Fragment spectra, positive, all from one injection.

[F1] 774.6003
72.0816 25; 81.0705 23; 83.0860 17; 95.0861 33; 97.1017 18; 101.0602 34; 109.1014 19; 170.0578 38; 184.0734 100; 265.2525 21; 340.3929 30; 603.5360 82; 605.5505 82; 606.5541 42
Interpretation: [M+H]+ of PC 35:1, C43H84NO8P (rule-based lipid annotation). Eluted at 979 s.
Fragment ions: 605.5505 = C39H73O4+; 603.5360 = C39H71O4+; 265.2525 = C18H33O+; 184.0734 = C5H15NO4P+; 170.0578 = C4H13NO4P+; 109.1014 = C8H13+; 101.0602 = C5H9O2+; 97.1017 = C7H13+; 95.0861 = C7H11+; 83.0860 = C6H11+; 81.0705 = C6H9+; 72.0816 = C4H10N+

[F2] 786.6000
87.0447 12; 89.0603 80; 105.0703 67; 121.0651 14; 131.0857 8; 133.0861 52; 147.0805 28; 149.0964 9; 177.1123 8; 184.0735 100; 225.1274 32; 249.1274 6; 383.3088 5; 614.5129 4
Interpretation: Fragments are those of a phosphatidylcholine. Mass fits PC 36:2, C44H84NO8P, as [M+H]+. Eluted at 1006 s.
Fragment ions: 249.1274 = C18H17O+; 225.1274 = C16H17O+; 184.0735 = C5H15NO4P+; 149.0964 = C10H13O+; 147.0805 = C10H11O+; 131.0857 = C10H11+; 121.0651 = C8H9O+; 105.0703 = C8H9+; 87.0447 = C4H7O2+

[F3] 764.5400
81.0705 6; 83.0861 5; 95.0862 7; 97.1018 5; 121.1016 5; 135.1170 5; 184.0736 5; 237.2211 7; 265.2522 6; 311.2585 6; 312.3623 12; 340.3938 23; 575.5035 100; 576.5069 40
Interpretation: Formula only (level 4): ion C40H79NO10P+; adduct uncertain. Eluted at 982 s.
Fragment ions: 575.5035 = C37H67O4+; 340.3938 = C23H50N+; 312.3623 = C21H46N+; 311.2585 = C19H35O3+; 265.2522 = C18H33O+; 237.2211 = C16H29O+; 184.0736 = C5H15NO4P+; 135.1170 = C10H15+; 121.1016 = C9H13+; 97.1018 = C7H13+; 95.0862 = C7H11+; 83.0861 = C6H11+; 81.0705 = C6H9+

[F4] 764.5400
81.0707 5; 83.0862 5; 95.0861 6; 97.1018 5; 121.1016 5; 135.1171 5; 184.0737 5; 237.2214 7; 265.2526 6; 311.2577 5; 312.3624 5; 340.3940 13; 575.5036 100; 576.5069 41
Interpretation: phosphatidylglycerol (or its isomer BMP); PG 34:2; C40H75O10P; [M+NH4]+. Eluted at 989 s.
Fragment ions: 575.5036 = C37H67O4+; 340.3940 = C23H50N+; 312.3624 = C21H46N+; 311.2577 = C19H35O3+; 265.2526 = C18H33O+; 237.2214 = C16H29O+; 135.1171 = C10H15+; 121.1016 = C9H13+; 97.1018 = C7H13+; 95.0861 = C7H11+; 83.0862 = C6H11+; 81.0707 = C6H9+

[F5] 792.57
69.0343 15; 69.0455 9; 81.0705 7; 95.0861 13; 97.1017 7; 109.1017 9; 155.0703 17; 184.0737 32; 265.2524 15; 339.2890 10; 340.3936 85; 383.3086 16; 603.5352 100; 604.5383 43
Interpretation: The ion is best explained as C42H83NO10P+. Eluted at 993 s.
Fragment ions: 603.5352 = C39H71O4+; 340.3936 = C23H50N+; 339.2890 = C21H39O3+; 265.2524 = C18H33O+; 184.0737 = C5H15NO4P+; 155.0703 = C8H11O3+; 109.1017 = C8H13+; 97.1017 = C7H13+; 95.0861 = C7H11+; 81.0705 = C6H9+; 69.0343 = C4H5O+

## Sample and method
Species: Nostoc punctiforme
Mass spectrometer: Q Exactive
Preparation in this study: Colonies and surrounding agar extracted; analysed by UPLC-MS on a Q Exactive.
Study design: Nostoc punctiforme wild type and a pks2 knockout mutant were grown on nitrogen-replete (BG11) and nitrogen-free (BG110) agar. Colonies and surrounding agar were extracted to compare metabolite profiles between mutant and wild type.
Strain: ATCC 29133 (PCC 73102)
Genotype: pks2 knockout
Dataset: Nostoc punctiforme ATCC 29133
Repository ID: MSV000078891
